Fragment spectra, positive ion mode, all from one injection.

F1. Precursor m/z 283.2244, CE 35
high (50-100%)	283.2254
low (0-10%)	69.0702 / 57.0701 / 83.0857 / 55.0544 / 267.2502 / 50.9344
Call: Likely formula C15H32O3 ([M+Na]+, ion C15H32NaO3+). Likely class: Organooxygen compounds. This ion alone may not settle the call. Observed at 7.5 min.
Peak assignments: 283.2254: C15H32NaO3+ precursor; 83.0857: C6H11+; 69.0702: C5H9+; 57.0701: C4H9+; 55.0544: C4H7+

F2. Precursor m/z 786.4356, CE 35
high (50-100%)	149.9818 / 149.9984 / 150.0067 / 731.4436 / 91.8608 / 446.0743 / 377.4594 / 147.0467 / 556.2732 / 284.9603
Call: No annotation. Observed at 7.4 min.

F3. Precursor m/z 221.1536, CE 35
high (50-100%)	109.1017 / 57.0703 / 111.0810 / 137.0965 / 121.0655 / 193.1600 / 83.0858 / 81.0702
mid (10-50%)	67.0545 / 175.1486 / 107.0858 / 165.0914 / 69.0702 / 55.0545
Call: The ion is C14H21O2+. Observed at 7.3 min.
Peak assignments: 193.1600: C13H21O+ loss of CO; 175.1486: C13H19+ loss of CH2O2; 165.0914: C10H13O2+ loss of C4H8; 137.0965: C9H13O+ loss of C5H8O; 121.0655: C8H9O+ loss of C6H12O; 111.0810: C7H11O+ loss of C7H10O; 109.1017: C8H13+ loss of C6H8O2; 107.0858: C8H11+ loss of C6H10O2; 83.0858: C6H11+ loss of C8H10O2; 81.0702: C6H9+ loss of C8H12O2; 69.0702: C5H9+ loss of C9H12O2; 67.0545: C5H7+ loss of C9H14O2; 57.0703: C4H9+ loss of C10H12O2; 55.0545: C4H7+ loss of C10H14O2

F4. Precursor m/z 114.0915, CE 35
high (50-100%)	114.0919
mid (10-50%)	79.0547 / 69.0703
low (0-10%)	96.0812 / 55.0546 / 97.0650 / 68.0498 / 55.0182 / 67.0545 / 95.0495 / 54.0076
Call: The ion is C6H12NO+. Observed at 7.4 min.
Peak assignments: 114.0919: C6H12NO+ precursor; 97.0650: C6H9O+ loss of NH3; 96.0812: C6H10N+ loss of H2O; 79.0547: C6H7+ loss of H2O + NH3; 69.0703: C5H9+ loss of CH3NO; 68.0498: C4H6N+ loss of C2H6O; 67.0545: C5H7+ loss of CH5NO; 55.0546: C4H7+ loss of C2H5NO; 55.0182: C3H3O+ loss of C3H9N

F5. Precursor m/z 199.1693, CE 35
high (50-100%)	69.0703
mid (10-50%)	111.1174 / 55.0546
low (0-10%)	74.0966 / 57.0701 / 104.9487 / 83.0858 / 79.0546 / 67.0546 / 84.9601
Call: The ion is C12H23O2+. Observed at 7.4 min.
Peak assignments: 111.1174: C8H15+ loss of C4H8O2; 69.0703: C5H9+ loss of C7H14O2; 57.0701: C4H9+ loss of C8H14O2; 55.0546: C4H7+ loss of C8H16O2

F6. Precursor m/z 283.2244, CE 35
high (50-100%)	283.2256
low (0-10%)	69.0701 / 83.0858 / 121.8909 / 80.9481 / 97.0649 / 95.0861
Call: Likely formula C15H32O3 ([M+Na]+, ion C15H32NaO3+). This ion alone may not settle the call. Observed at 7.3 min.
Peak assignments: 283.2256: C15H32NaO3+ precursor; 97.0649: C6H9O+ loss of C9H23NaO2; 95.0861: C7H11+ loss of C8H21NaO3; 83.0858: C6H11+; 69.0701: C5H9+

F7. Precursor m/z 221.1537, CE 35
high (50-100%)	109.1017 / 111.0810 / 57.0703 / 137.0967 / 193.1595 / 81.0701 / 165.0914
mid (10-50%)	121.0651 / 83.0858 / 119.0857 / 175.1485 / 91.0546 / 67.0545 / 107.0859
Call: The ion is C14H21O2+. Observed at 7.4 min.
Peak assignments: 193.1595: C13H21O+ loss of CO; 175.1485: C13H19+ loss of CH2O2; 165.0914: C10H13O2+ loss of C4H8; 137.0967: C9H13O+ loss of C5H8O; 121.0651: C8H9O+ loss of C6H12O; 119.0857: C9H11+ loss of C5H10O2; 111.0810: C7H11O+ loss of C7H10O; 109.1017: C8H13+ loss of C6H8O2; 107.0859: C8H11+ loss of C6H10O2; 91.0546: C7H7+ loss of C7H14O2; 83.0858: C6H11+ loss of C8H10O2; 81.0701: C6H9+ loss of C8H12O2; 67.0545: C5H7+ loss of C9H14O2; 57.0703: C4H9+ loss of C10H12O2

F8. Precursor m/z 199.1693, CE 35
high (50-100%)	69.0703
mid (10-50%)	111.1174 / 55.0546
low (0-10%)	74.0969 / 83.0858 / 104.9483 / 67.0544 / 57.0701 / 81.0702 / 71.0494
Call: The ion is C12H23O2+. Observed at 7.4 min.
Peak assignments: 111.1174: C8H15+ loss of C4H8O2; 83.0858: C6H11+ loss of C6H12O2; 81.0702: C6H9+ loss of C6H14O2; 69.0703: C5H9+ loss of C7H14O2; 67.0544: C5H7+ loss of C7H16O2; 57.0701: C4H9+ loss of C8H14O2; 55.0546: C4H7+ loss of C8H16O2

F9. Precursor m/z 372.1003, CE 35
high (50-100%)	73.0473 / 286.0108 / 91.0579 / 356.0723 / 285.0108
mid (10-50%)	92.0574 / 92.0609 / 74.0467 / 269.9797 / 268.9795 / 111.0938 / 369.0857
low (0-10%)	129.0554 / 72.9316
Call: Unknown. Observed at 7.3 min.

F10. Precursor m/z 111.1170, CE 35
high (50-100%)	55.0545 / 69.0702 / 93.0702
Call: The ion is C8H15+. Observed at 7.4 min.
Peak assignments: 69.0702: C5H9+ loss of C3H6; 55.0545: C4H7+ loss of C4H8

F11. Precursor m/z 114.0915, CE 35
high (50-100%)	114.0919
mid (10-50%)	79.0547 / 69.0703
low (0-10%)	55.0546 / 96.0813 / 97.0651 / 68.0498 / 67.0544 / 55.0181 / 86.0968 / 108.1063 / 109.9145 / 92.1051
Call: The ion is C6H12NO+. Observed at 7.3 min.
Peak assignments: 114.0919: C6H12NO+ precursor; 97.0651: C6H9O+ loss of NH3; 96.0813: C6H10N+ loss of H2O; 86.0968: C5H12N+ loss of CO; 79.0547: C6H7+ loss of H2O + NH3; 69.0703: C5H9+ loss of CH3NO; 68.0498: C4H6N+ loss of C2H6O; 67.0544: C5H7+ loss of CH5NO; 55.0546: C4H7+ loss of C2H5NO; 55.0181: C3H3O+ loss of C3H9N

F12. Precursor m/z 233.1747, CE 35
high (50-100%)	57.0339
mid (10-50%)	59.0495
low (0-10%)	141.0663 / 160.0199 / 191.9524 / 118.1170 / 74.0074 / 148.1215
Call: The ion is C12H25O4+. Observed at 7.3 min.
Structure candidates, most likely first: C=CCOCC(C)OCC(C)OCC(C)O as [M+H]+, p=0.05; Tetrapropylene glycol, CC(O)COC(C)COC(C)COC(C)CO as [M+H-H2O]+, p=0.05; none of these, p=0.90
Peak assignments: 59.0495: C3H7O+ loss of C9H18O3; 57.0339: C3H5O+ loss of C9H20O3

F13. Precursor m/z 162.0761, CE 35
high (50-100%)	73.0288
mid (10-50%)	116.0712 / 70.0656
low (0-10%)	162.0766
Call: The ion is C6H12NO4+. Observed at 7.3 min.
Peak assignments: 162.0766: C6H12NO4+ precursor; 116.0712: C5H10NO2+ loss of CH2O2; 73.0288: C3H5O2+ loss of C3H7NO2; 70.0656: C4H8N+ loss of C2H4O4

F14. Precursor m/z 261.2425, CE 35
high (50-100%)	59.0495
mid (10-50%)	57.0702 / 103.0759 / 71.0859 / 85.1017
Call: Likely formula C15H32O3 ([M+H]+, ion C15H33O3+). Likely class: Organooxygen compounds. Observed at 7.3 min.
Structure candidates for C15H32O3 [M+H]+, most likely first: 1-[2-(2-methoxyethoxy)ethoxy]decane, CCCCCCCCCCOCCOCCOC, p=0.45; none of these, p=0.55
Peak assignments: 103.0759: C5H11O2+ loss of C10H22O; 85.1017: C6H13+ loss of C9H20O3; 71.0859: C5H11+ loss of C10H22O3; 59.0495: C3H7O+; 57.0702: C4H9+

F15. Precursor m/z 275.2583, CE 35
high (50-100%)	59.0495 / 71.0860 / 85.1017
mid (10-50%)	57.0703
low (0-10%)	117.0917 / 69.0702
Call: Likely formula C16H34O3 ([M+H]+, ion C16H35O3+). Observed at 7.3 min.
Structure candidates for C16H34O3 [M+H]+, most likely first: 1-(1-decoxypropan-2-yloxy)propan-2-ol, CCCCCCCCCCOCC(C)OCC(C)O, p=0.11; CC(C)CCCC(C)CCOCC(C)OCC(C)O (in silico), p=0.08; none of these, p=0.81
Peak assignments: 117.0917: C6H13O2+ loss of C10H22O; 85.1017: C6H13+ loss of C10H22O3; 71.0860: C5H11+; 69.0702: C5H9+; 59.0495: C3H7O+; 57.0703: C4H9+

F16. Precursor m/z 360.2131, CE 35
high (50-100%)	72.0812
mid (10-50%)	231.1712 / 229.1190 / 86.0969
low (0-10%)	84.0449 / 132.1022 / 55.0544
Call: Likely formula C16H29N3O6 ([M+H]+, ion C16H30N3O6+). Likely class: Carboxylic acids and derivatives. Observed at 7.3 min.
Peak assignments: 231.1712: C11H23N2O3+ loss of C5H7NO3; 229.1190: C10H17N2O4+ loss of C6H13NO2; 132.1022: C6H14NO2+; 86.0969: C5H12N+; 84.0449: C4H6NO+; 72.0812: C4H10N+

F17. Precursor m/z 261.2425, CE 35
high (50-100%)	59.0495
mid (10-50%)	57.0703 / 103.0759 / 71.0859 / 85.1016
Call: Likely formula C15H32O3 ([M+H]+, ion C15H33O3+). Observed at 7.4 min.
Structure candidates for C15H32O3 [M+H]+, most likely first: 1-[2-(2-methoxyethoxy)ethoxy]decane, CCCCCCCCCCOCCOCCOC, p=0.45; none of these, p=0.55
Peak assignments: 103.0759: C5H11O2+ loss of C10H22O; 85.1016: C6H13+ loss of C9H20O3; 71.0859: C5H11+ loss of C10H22O3; 59.0495: C3H7O+; 57.0703: C4H9+

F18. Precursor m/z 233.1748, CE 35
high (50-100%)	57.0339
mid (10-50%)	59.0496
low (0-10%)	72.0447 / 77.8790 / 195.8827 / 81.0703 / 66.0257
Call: The ion is C12H25O4+. Observed at 7.4 min.
Structure candidates, most likely first: C=CCOCC(C)OCC(C)OCC(C)O as [M+H]+, p=0.05; Tetrapropylene glycol, CC(O)COC(C)COC(C)COC(C)CO as [M+H-H2O]+, p=0.05; none of these, p=0.90
Peak assignments: 81.0703: C6H9+ loss of C6H16O4; 59.0496: C3H7O+ loss of C9H18O3; 57.0339: C3H5O+ loss of C9H20O3

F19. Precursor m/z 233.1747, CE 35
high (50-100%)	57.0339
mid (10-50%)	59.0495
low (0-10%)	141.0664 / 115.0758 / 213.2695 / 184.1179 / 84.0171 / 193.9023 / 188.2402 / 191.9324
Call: The ion is C12H25O4+. Observed at 7.2 min.
Structure candidates, most likely first: C=CCOCC(C)OCC(C)OCC(C)O as [M+H]+, p=0.05; Tetrapropylene glycol, CC(O)COC(C)COC(C)COC(C)CO as [M+H-H2O]+, p=0.05; none of these, p=0.90
Peak assignments: 115.0758: C6H11O2+ loss of C6H14O2; 59.0495: C3H7O+ loss of C9H18O3; 57.0339: C3H5O+ loss of C9H20O3

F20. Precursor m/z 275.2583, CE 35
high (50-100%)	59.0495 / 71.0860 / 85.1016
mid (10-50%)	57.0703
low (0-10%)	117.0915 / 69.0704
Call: Likely formula C16H34O3 ([M+H]+, ion C16H35O3+). Observed at 7.4 min.
Structure candidates for C16H34O3 [M+H]+, most likely first: 1-(1-decoxypropan-2-yloxy)propan-2-ol, CCCCCCCCCCOCC(C)OCC(C)O, p=0.11; CC(C)CCCC(C)CCOCC(C)OCC(C)O (in silico), p=0.08; none of these, p=0.81
Peak assignments: 117.0915: C6H13O2+ loss of C10H22O; 85.1016: C6H13+ loss of C10H22O3; 71.0860: C5H11+; 69.0704: C5H9+; 59.0495: C3H7O+; 57.0703: C4H9+

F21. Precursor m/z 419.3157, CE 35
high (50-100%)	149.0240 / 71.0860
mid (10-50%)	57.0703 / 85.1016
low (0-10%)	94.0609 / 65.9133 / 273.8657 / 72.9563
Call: C26H43O4+ fits the precursor and fragments; [M+H]+ of C26H42O4. Structure not assigned. Observed at 7.4 min.
Peak assignments: 149.0240: C8H5O3+; 85.1016: C6H13+; 71.0860: C5H11+; 57.0703: C4H9+

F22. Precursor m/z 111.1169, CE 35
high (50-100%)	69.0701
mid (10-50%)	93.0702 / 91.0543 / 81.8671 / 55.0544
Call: The ion is C8H15+. Observed at 7.2 min.
Peak assignments: 69.0701: C5H9+ loss of C3H6; 55.0544: C4H7+ loss of C4H8

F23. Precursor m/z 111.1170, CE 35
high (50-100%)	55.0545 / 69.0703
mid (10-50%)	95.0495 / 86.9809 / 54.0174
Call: The ion is C8H15+. Observed at 7.3 min.
Peak assignments: 69.0703: C5H9+ loss of C3H6; 55.0545: C4H7+ loss of C4H8

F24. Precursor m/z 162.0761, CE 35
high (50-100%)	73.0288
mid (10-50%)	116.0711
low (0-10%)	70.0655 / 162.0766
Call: The ion is C6H12NO4+. Observed at 7.4 min.
Peak assignments: 162.0766: C6H12NO4+ precursor; 116.0711: C5H10NO2+ loss of CH2O2; 73.0288: C3H5O2+ loss of C3H7NO2; 70.0655: C4H8N+ loss of C2H4O4

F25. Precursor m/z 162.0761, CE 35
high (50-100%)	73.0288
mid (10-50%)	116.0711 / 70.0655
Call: The ion is C6H12NO4+. Observed at 7.4 min.
Peak assignments: 116.0711: C5H10NO2+ loss of CH2O2; 73.0288: C3H5O2+ loss of C3H7NO2; 70.0655: C4H8N+ loss of C2H4O4

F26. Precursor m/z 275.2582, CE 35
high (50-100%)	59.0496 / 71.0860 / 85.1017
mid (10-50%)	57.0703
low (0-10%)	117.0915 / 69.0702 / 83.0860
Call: Likely formula C16H34O3 ([M+H]+, ion C16H35O3+). Observed at 7.3 min.
Structure candidates for C16H34O3 [M+H]+, most likely first: 1-(1-decoxypropan-2-yloxy)propan-2-ol, CCCCCCCCCCOCC(C)OCC(C)O, p=0.11; CC(C)CCCC(C)CCOCC(C)OCC(C)O (in silico), p=0.08; none of these, p=0.81
Peak assignments: 117.0915: C6H13O2+ loss of C10H22O; 85.1017: C6H13+ loss of C10H22O3; 71.0860: C5H11+; 69.0702: C5H9+; 59.0496: C3H7O+; 57.0703: C4H9+

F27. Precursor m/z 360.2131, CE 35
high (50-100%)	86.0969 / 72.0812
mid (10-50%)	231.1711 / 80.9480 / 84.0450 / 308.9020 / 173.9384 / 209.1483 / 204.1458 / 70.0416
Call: Likely formula C16H29N3O6 ([M+H]+, ion C16H30N3O6+). Likely class: Carboxylic acids and derivatives. Observed at 7.4 min.
Peak assignments: 231.1711: C11H23N2O3+ loss of C5H7NO3; 86.0969: C5H12N+; 84.0450: C4H6NO+; 72.0812: C4H10N+

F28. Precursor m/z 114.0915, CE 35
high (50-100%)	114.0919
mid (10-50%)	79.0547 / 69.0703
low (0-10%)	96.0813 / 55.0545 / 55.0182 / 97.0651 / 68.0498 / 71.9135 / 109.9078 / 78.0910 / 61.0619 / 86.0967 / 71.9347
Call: The ion is C6H12NO+. Observed at 7.3 min.
Peak assignments: 114.0919: C6H12NO+ precursor; 97.0651: C6H9O+ loss of NH3; 96.0813: C6H10N+ loss of H2O; 86.0967: C5H12N+ loss of CO; 79.0547: C6H7+ loss of H2O + NH3; 69.0703: C5H9+ loss of CH3NO; 68.0498: C4H6N+ loss of C2H6O; 55.0545: C4H7+ loss of C2H5NO; 55.0182: C3H3O+ loss of C3H9N

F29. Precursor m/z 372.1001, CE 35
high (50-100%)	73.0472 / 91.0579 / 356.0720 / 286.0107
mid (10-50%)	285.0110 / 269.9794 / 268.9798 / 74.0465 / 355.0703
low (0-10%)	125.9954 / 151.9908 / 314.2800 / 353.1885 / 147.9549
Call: Unknown. Observed at 7.4 min.

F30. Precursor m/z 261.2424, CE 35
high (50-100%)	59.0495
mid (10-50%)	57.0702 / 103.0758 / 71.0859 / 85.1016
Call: Likely formula C15H32O3 ([M+H]+, ion C15H33O3+). Observed at 7.5 min.
Structure candidates for C15H32O3 [M+H]+, most likely first: 1-[2-(2-methoxyethoxy)ethoxy]decane, CCCCCCCCCCOCCOCCOC, p=0.45; none of these, p=0.55
Peak assignments: 103.0758: C5H11O2+ loss of C10H22O; 85.1016: C6H13+ loss of C9H20O3; 71.0859: C5H11+ loss of C10H22O3; 59.0495: C3H7O+; 57.0702: C4H9+

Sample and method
Organism or sample type: Vibrio cholerae
Instrument: Thermo Fusion Orbitrap
Study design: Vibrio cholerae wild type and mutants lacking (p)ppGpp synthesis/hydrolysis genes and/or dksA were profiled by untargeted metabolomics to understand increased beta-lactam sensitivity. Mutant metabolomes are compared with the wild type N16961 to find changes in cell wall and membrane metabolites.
Strain: N16961 background
Method: rp pos
Material: bacterial cells
Sample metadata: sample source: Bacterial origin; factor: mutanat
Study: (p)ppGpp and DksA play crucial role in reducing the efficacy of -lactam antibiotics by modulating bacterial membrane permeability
